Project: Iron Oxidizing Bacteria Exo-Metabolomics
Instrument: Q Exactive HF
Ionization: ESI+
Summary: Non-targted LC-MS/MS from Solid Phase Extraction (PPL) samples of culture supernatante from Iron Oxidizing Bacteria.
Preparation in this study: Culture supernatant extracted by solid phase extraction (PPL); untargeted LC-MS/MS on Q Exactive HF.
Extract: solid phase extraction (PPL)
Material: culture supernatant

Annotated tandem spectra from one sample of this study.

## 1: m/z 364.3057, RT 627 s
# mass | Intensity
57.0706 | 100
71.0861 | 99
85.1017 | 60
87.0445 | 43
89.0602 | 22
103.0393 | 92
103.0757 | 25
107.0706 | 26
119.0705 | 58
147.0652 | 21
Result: C19H42NO5+; most likely C19H38O5 as [M+NH4]+. No structure assigned.
Chance of each structure for C19H38O5 [M+NH4]+: 2-[2-(2-tridecoxyethoxy)ethoxy]acetic acid, CCCCCCCCCCCCCOCCOCCOCC(=O)O, p=36% | not listed, p=64%
Annotated peaks: 147.0652 C6H11O4+ | 119.0705 C5H11O3+ | 107.0706 C4H11O3+ | 103.0757 C5H11O2+ | 103.0393 C4H7O3+ | 87.0445 C4H7O2+ | 85.1017 C6H13+ | 71.0861 C5H11+ | 57.0706 C4H9+

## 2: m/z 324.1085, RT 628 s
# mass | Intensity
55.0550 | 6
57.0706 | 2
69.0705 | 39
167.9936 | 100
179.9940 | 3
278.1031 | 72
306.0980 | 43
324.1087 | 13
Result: Ion C15H18NO7+; neutral C15H17NO7, RDBE 8; structure open.
Annotated peaks: 324.1087 C15H18NO7+ (precursor) | 306.0980 C15H16NO6+ (H2O lost) | 278.1031 C14H16NO5+ (CH2O2 lost) | 69.0705 C5H9+ | 55.0550 C4H7+

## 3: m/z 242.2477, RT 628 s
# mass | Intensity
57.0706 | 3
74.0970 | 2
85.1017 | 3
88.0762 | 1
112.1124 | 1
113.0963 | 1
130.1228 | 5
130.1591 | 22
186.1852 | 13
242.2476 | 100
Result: C15H32NO+; most likely C15H31NO as [M+H]+. No structure assigned. Class: Fatty Acyls.
Annotated peaks: 242.2476 C15H32NO+ (precursor) | 186.1852 C11H24NO+ (C4H8 lost) | 130.1591 C8H20N+ | 130.1228 C7H16NO+ | 113.0963 C7H13O+ | 112.1124 C7H14N+ | 88.0762 C4H10NO+ | 85.1017 C6H13+ | 74.0970 C4H12N+ | 57.0706 C4H9+

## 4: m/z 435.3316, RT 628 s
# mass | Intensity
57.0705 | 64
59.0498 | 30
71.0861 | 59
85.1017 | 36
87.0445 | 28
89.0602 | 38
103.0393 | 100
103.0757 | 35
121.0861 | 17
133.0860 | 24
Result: C23H47O7+; most likely C23H46O7 as [M+H]+. No structure assigned.
Chance of each structure for C23H46O7 [M+H]+: CCCCCCCCCCCCCOC(=O)COCCOCCOCCOCCO, p=26% | CCCCCCCCCCCCCOCCOCCOCCOCCOCC(=O)O, p=7% | not listed, p=67%
Annotated peaks: 133.0860 C6H13O3+ | 121.0861 C5H13O3+ | 103.0757 C5H11O2+ | 103.0393 C4H7O3+ | 89.0602 C4H9O2+ | 87.0445 C4H7O2+ | 85.1017 C6H13+ | 71.0861 C5H11+ | 59.0498 C3H7O+ | 57.0705 C4H9+

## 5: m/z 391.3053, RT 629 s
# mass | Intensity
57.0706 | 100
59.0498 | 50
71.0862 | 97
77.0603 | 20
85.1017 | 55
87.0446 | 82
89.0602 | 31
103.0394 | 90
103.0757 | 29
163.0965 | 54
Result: C21H43O6+; most likely C21H42O6 as [M+H]+. No structure assigned.
Chance of each structure for C21H42O6 [M+H]+: 2-[2-[2-(2-tridecoxyethoxy)ethoxy]ethoxy]acetic acid, CCCCCCCCCCCCCOCCOCCOCCOCC(=O)O, p=18% | tridecyl 2-[2-[2-(2-hydroxyethoxy)ethoxy]ethoxy]acetate, CCCCCCCCCCCCCOC(=O)COCCOCCOCCO, p=9% | not listed, p=73%
Annotated peaks: 163.0965 C7H15O4+ | 103.0757 C5H11O2+ | 103.0394 C4H7O3+ | 87.0446 C4H7O2+ | 85.1017 C6H13+ | 77.0603 C3H9O2+ | 71.0862 C5H11+ | 59.0498 C3H7O+ | 57.0706 C4H9+

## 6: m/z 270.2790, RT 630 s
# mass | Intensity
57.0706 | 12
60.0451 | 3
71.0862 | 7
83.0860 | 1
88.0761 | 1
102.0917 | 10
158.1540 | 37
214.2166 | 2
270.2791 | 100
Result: C17H36NO+; most likely C17H35NO as [M+H]+. No structure assigned.
Chance of each structure for C17H35NO [M+H]+: N-(2-ethylhexyl)-3,5,5-trimethylhexanamide, CCCCC(CC)CNC(=O)CC(C)CC(C)(C)C, p=15% | CCCCCCCCNC(=O)CC(C)CC(C)(C)C (in silico), p=3% | not listed, p=82%
Annotated peaks: 270.2791 C17H36NO+ (precursor) | 214.2166 C13H28NO+ (C4H8 lost) | 158.1540 C9H20NO+ | 102.0917 C5H12NO+ | 71.0862 C5H11+ | 60.0451 C2H6NO+ | 57.0706 C4H9+

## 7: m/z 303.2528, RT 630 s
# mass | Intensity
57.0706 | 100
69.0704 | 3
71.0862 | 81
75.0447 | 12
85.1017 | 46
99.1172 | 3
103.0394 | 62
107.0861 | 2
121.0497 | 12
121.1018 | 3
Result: C17H35O4+; most likely C17H34O4 as [M+H]+. No structure assigned.
Annotated peaks: 121.0497 C4H9O4+ | 103.0394 C4H7O3+ | 85.1017 C6H13+ | 75.0447 C3H7O2+ | 71.0862 C5H11+ | 57.0706 C4H9+

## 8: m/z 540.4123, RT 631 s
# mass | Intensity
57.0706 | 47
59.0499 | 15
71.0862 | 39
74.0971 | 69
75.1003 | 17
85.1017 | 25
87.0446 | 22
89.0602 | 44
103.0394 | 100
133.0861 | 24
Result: Composition C27H58NO9+; not identified further. Class: Carboxylic acids and derivatives.
Annotated peaks: 133.0861 C6H13O3+ | 103.0394 C4H7O3+ | 89.0602 C4H9O2+ | 87.0446 C4H7O2+ | 85.1017 C6H13+ | 71.0862 C5H11+ | 59.0499 C3H7O+ | 57.0706 C4H9+

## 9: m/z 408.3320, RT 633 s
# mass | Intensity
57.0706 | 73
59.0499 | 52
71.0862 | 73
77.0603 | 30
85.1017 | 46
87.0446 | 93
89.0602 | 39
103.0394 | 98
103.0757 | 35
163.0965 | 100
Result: C21H46NO6+; most likely C21H42O6 as [M+NH4]+. No structure assigned. Class: Carboxylic acids and derivatives.
Chance of each structure for C21H42O6 [M+NH4]+: 2-[2-[2-(2-tridecoxyethoxy)ethoxy]ethoxy]acetic acid, CCCCCCCCCCCCCOCCOCCOCCOCC(=O)O, p=30% | not listed, p=70%
Annotated peaks: 163.0965 C7H15O4+ | 103.0757 C5H11O2+ | 103.0394 C4H7O3+ | 87.0446 C4H7O2+ | 85.1017 C6H13+ | 77.0603 C3H9O2+ | 71.0862 C5H11+ | 59.0499 C3H7O+ | 57.0706 C4H9+

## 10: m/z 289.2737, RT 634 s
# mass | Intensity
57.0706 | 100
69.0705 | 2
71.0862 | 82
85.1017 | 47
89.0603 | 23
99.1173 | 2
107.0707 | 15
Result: C17H37O3+; most likely C17H36O3 as [M+H]+. No structure assigned. Class: Organooxygen compounds.
Chance of each structure for C17H36O3 [M+H]+: 2-(2-tridecoxyethoxy)ethanol, CCCCCCCCCCCCCOCCOCCO, p=27% | not listed, p=73%
Annotated peaks: 107.0707 C4H11O3+ | 85.1017 C6H13+ | 71.0862 C5H11+ | 57.0706 C4H9+

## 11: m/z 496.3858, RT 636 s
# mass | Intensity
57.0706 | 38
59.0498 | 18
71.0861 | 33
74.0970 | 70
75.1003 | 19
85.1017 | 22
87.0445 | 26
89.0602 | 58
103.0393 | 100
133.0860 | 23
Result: Composition C25H54NO8+; not identified further. Class: Carboxylic acids and derivatives.
Annotated peaks: 133.0860 C6H13O3+ | 103.0393 C4H7O3+ | 89.0602 C4H9O2+ | 87.0445 C4H7O2+ | 85.1017 C6H13+ | 71.0861 C5H11+ | 59.0498 C3H7O+ | 57.0706 C4H9+

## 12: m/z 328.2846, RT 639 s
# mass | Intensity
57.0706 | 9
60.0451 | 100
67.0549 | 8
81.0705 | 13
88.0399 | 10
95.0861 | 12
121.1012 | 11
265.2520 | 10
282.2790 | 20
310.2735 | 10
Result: Composition C19H38NO3+; not identified further.
Annotated peaks: 121.1012 C9H13+ | 95.0861 C7H11+ | 88.0399 C3H6NO2+ | 81.0705 C6H9+ | 67.0549 C5H7+ | 60.0451 C2H6NO+ | 57.0706 C4H9+

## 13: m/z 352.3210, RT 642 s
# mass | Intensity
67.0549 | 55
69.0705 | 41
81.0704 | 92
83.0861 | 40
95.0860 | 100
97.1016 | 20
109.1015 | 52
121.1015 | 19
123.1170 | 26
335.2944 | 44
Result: C22H42NO2+; most likely C22H38O2 as [M+NH4]+. No structure assigned. Class: Fatty Acyls.
Annotated peaks: 123.1170 C9H15+ | 121.1015 C9H13+ | 109.1015 C8H13+ | 97.1016 C7H13+ | 95.0860 C7H11+ | 83.0861 C6H11+ | 81.0704 C6H9+ | 69.0705 C5H9+ | 67.0549 C5H7+

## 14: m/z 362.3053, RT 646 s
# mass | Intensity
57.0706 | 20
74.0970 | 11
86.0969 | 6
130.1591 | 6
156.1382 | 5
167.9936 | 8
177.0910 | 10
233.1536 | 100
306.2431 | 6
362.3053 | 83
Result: Composition C23H40NO2+; not identified further. Class: Benzene and substituted derivatives.
Annotated peaks: 362.3053 C23H40NO2+ (precursor) | 306.2431 C19H32NO2+ (C4H8 lost) | 233.1536 C15H21O2+ | 177.0910 C11H13O2+ | 156.1382 C9H18NO+ | 130.1591 C8H20N+ | 86.0969 C5H12N+ | 74.0970 C4H12N+ | 57.0706 C4H9+

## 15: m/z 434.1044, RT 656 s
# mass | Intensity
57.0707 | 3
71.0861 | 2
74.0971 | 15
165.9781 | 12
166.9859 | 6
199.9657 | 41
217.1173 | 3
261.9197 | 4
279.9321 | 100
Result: Unknown.

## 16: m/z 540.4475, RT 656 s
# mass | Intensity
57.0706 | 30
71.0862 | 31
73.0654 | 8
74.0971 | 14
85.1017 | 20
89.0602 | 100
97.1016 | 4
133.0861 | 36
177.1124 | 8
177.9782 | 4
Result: C28H62NO8+; most likely C28H58O8 as [M+NH4]+. No structure assigned. Class: Organooxygen compounds.
Chance of each structure for C28H58O8 [M+NH4]+: CCCCCCCCCCCCCCOCCOCCOCCOCCOCCOCCOCCO, p=48% | not listed, p=52%
Annotated peaks: 97.1016 C7H13+ | 85.1017 C6H13+ | 73.0654 C4H9O+ | 71.0862 C5H11+ | 57.0706 C4H9+

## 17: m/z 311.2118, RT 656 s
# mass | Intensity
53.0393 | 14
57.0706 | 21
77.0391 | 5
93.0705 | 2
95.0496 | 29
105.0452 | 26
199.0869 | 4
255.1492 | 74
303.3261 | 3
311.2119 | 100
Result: Composition C20H27N2O+; not identified further.
Annotated peaks: 311.2119 C20H27N2O+ (precursor) | 255.1492 C16H19N2O+ (C4H8 lost) | 199.0869 C12H11N2O+ | 105.0452 C6H5N2+ | 95.0496 C6H7O+ | 77.0391 C6H5+ | 57.0706 C4H9+ | 53.0393 C4H5+

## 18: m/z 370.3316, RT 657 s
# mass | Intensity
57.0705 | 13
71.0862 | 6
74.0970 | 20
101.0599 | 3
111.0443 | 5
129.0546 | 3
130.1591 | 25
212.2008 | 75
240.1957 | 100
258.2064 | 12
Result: C22H44NO3+; most likely C22H43NO3 as [M+H]+. No structure assigned. Class: Fatty Acyls.
Annotated peaks: 258.2064 C14H28NO3+ | 240.1957 C14H26NO2+ | 212.2008 C13H26NO+ | 130.1591 C8H20N+ | 111.0443 C6H7O2+ | 74.0970 C4H12N+ | 71.0862 C5H11+ | 57.0705 C4H9+

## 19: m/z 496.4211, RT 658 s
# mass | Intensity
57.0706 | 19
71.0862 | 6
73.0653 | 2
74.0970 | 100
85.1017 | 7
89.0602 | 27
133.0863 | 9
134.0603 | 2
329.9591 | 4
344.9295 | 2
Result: Composition C26H58NO7+; not identified further. Class: Organooxygen compounds.
Annotated peaks: 85.1017 C6H13+ | 71.0862 C5H11+ | 57.0706 C4H9+

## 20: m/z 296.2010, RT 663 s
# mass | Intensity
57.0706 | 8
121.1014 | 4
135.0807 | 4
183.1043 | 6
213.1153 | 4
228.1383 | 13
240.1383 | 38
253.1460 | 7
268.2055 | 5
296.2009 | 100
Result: Composition C20H26NO+; not identified further.
Annotated peaks: 296.2009 C20H26NO+ (precursor) | 253.1460 C17H19NO+• | 240.1383 C16H18NO+ (C4H8 lost) | 228.1383 C15H18NO+ (C5H8 lost) | 183.1043 C13H13N+• | 135.0807 C9H11O+ | 121.1014 C9H13+ | 57.0706 C4H9+

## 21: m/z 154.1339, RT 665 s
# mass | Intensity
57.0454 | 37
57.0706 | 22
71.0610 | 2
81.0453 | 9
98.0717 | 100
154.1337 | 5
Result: C8H16N3+; most likely C8H15N3 as [M+H]+. No structure assigned.
Annotated peaks: 154.1337 C8H16N3+ (precursor) | 98.0717 C4H8N3+ (C4H8 lost) | 81.0453 C4H5N2+ (C4H11N lost) | 57.0706 C4H9+ (C4H7N3 lost) | 57.0454 C2H5N2+ (C6H11N lost)

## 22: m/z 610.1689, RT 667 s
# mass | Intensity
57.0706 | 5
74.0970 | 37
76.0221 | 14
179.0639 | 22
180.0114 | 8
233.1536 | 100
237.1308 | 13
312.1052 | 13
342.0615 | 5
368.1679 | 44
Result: Level 4: C28H25F2N7O5S | [M+H]+.
Annotated peaks: 76.0221 C2H6NS+ | 74.0970 C4H12N+ | 57.0706 C4H9+

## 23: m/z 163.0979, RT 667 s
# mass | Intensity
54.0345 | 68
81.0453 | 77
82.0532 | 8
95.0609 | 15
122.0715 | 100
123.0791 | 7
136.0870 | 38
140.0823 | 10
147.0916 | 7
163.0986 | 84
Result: Composition C8H11N4+; not identified further.
Annotated peaks: 163.0986 C8H11N4+ (precursor) | 136.0870 C7H10N3+ (HCN lost) | 122.0715 C6H8N3+ (C2H3N lost) | 95.0609 C5H7N2+ (C3H4N2 lost) | 81.0453 C4H5N2+ (C4H6N2 lost) | 54.0345 C3H4N+

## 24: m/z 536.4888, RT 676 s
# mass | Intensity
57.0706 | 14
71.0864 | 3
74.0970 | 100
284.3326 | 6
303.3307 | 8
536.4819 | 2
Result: No confident match or formula.

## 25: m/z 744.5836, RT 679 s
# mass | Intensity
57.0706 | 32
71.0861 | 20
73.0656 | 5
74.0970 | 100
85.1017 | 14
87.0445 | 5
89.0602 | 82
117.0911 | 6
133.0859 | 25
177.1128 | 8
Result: Composition C38H82NO12+; not identified further. Class: Organooxygen compounds.
Annotated peaks: 177.1128 C8H17O4+ | 133.0859 C6H13O3+ | 117.0911 C6H13O2+ | 89.0602 C4H9O2+ | 87.0445 C4H7O2+ | 85.1017 C6H13+ | 73.0656 C4H9O+ | 71.0861 C5H11+ | 57.0706 C4H9+

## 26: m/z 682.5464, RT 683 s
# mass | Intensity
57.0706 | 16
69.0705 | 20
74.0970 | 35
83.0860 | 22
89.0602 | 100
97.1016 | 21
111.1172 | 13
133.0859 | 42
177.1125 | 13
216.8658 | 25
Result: Composition C36H76NO10+; not identified further. Class: Organooxygen compounds.
Annotated peaks: 111.1172 C8H15+ | 97.1016 C7H13+ | 83.0860 C6H11+ | 69.0705 C5H9+ | 57.0706 C4H9+

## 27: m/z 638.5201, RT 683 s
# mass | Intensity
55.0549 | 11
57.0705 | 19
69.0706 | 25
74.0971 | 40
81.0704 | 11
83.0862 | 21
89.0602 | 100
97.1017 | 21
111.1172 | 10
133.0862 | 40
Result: Composition C34H72NO9+; not identified further. Class: Organooxygen compounds.
Annotated peaks: 111.1172 C8H15+ | 97.1017 C7H13+ | 83.0862 C6H11+ | 81.0704 C6H9+ | 69.0706 C5H9+ | 57.0705 C4H9+ | 55.0549 C4H7+

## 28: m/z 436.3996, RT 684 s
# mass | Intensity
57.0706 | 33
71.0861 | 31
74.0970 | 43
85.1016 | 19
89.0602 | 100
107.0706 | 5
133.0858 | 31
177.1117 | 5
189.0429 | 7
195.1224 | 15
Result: Composition C24H54NO5+; not identified further. Class: Organooxygen compounds.
Annotated peaks: 195.1224 C8H19O5+ | 107.0706 C4H11O3+ | 85.1016 C6H13+ | 71.0861 C5H11+ | 57.0706 C4H9+

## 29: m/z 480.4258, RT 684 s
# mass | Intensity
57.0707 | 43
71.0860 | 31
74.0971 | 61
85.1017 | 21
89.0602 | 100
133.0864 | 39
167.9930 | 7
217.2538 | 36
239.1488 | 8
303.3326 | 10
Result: Composition C26H58NO6+; not identified further. Class: Organooxygen compounds.
Annotated peaks: 239.1488 C10H23O6+ | 85.1017 C6H13+ | 71.0860 C5H11+ | 57.0707 C4H9+

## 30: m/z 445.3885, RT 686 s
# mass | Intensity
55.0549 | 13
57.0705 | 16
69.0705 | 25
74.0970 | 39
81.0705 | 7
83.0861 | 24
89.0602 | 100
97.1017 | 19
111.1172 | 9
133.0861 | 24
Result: C26H53O5+; most likely C26H52O5 as [M+H]+. No structure assigned. Class: Organooxygen compounds.
Chance of each structure for C26H52O5 [M+H]+: 2-[2-[2-(2-octadec-9-enoxyethoxy)ethoxy]ethoxy]ethanol, CCCCCCCCC=CCCCCCCCCOCCOCCOCCOCCO, p=45% | not listed, p=55%
Annotated peaks: 111.1172 C8H15+ | 97.1017 C7H13+ | 83.0861 C6H11+ | 81.0705 C6H9+ | 69.0705 C5H9+ | 57.0705 C4H9+ | 55.0549 C4H7+

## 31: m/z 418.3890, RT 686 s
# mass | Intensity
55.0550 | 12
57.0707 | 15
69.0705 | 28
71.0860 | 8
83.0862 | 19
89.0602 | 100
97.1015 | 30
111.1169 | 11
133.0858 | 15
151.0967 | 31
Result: C24H52NO4+; most likely C24H48O4 as [M+NH4]+. No structure assigned. Class: Organooxygen compounds.
Chance of each structure for C24H48O4 [M+NH4]+: 2-[2-[2-[(Z)-octadec-9-enoxy]ethoxy]ethoxy]ethanol, CCCCCCCCC=CCCCCCCCCOCCOCCOCCO, p=44% | not listed, p=56%
Annotated peaks: 151.0967 C6H15O4+ | 111.1169 C8H15+ | 97.1015 C7H13+ | 83.0862 C6H11+ | 71.0860 C5H11+ | 69.0705 C5H9+ | 57.0707 C4H9+ | 55.0550 C4H7+

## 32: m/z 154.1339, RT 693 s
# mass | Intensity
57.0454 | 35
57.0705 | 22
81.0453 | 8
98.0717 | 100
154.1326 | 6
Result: C8H16N3+; most likely C8H15N3 as [M+H]+. No structure assigned.
Annotated peaks: 154.1326 C8H16N3+ (precursor) | 98.0717 C4H8N3+ (C4H8 lost) | 81.0453 C4H5N2+ (C4H11N lost) | 57.0705 C4H9+ (C4H7N3 lost) | 57.0454 C2H5N2+ (C6H11N lost)

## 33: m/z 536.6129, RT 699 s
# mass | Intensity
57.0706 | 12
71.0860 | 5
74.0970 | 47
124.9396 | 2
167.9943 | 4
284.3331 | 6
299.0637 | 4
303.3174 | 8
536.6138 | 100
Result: Composition C37H78N+; not identified further. Class: Organonitrogen compounds.
Annotated peaks: 536.6138 C37H78N+ (precursor) | 284.3331 C19H42N+ | 74.0970 C4H12N+ | 71.0860 C5H11+ | 57.0706 C4H9+

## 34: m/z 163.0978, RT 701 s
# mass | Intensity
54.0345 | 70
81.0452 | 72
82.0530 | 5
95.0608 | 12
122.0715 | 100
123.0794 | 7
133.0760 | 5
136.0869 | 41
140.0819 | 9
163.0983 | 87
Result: Composition C8H11N4+; not identified further.
Annotated peaks: 163.0983 C8H11N4+ (precursor) | 136.0869 C7H10N3+ (HCN lost) | 122.0715 C6H8N3+ (C2H3N lost) | 95.0608 C5H7N2+ (C3H4N2 lost) | 81.0452 C4H5N2+ (C4H6N2 lost) | 54.0345 C3H4N+

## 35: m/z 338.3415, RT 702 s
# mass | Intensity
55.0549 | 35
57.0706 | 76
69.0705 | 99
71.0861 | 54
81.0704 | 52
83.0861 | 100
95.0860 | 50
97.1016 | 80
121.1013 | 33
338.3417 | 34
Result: Composition C22H44NO+; not identified further. Class: Fatty Acyls. May be an in-source fragment.
Annotated peaks: 338.3417 C22H44NO+ (precursor) | 121.1013 C9H13+ | 97.1016 C7H13+ | 95.0860 C7H11+ | 83.0861 C6H11+ | 81.0704 C6H9+ | 71.0861 C5H11+ | 69.0705 C5H9+ | 57.0706 C4H9+ | 55.0549 C4H7+

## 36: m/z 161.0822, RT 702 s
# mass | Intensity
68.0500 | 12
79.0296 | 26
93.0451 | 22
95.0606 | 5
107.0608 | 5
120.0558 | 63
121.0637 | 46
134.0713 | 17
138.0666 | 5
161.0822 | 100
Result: Composition C8H9N4+; not identified further.
Annotated peaks: 161.0822 C8H9N4+ (precursor) | 134.0713 C7H8N3+ (HCN lost) | 121.0637 C6H7N3+• | 120.0558 C6H6N3+ (C2H3N lost) | 107.0608 C6H7N2+ (C2H2N2 lost) | 95.0606 C5H7N2+ (C3H2N2 lost) | 93.0451 C5H5N2+ (C3H4N2 lost) | 79.0296 C4H3N2+ (C4H6N2 lost) | 68.0500 C4H6N+ (C4H3N3 lost)

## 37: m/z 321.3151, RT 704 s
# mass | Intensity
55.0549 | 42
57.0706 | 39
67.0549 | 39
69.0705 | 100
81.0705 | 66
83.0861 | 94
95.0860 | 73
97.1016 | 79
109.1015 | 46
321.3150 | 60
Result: Composition C22H41O+; not identified further. Class: Fatty Acyls. May be an in-source fragment.
Annotated peaks: 321.3150 C22H41O+ (precursor) | 109.1015 C8H13+ | 97.1016 C7H13+ | 95.0860 C7H11+ | 83.0861 C6H11+ | 81.0705 C6H9+ | 69.0705 C5H9+ | 67.0549 C5H7+ | 57.0706 C4H9+ | 55.0549 C4H7+

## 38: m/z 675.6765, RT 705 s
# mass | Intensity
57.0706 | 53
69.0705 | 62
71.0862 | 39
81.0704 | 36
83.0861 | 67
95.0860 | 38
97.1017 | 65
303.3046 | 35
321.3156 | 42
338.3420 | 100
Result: Composition C44H87N2O2+; not identified further. Class: Fatty Acyls.
Annotated peaks: 338.3420 C22H44NO+ | 321.3156 C22H41O+ | 97.1017 C7H13+ | 95.0860 C7H11+ | 83.0861 C6H11+ | 81.0704 C6H9+ | 71.0862 C5H11+ | 69.0705 C5H9+ | 57.0706 C4H9+
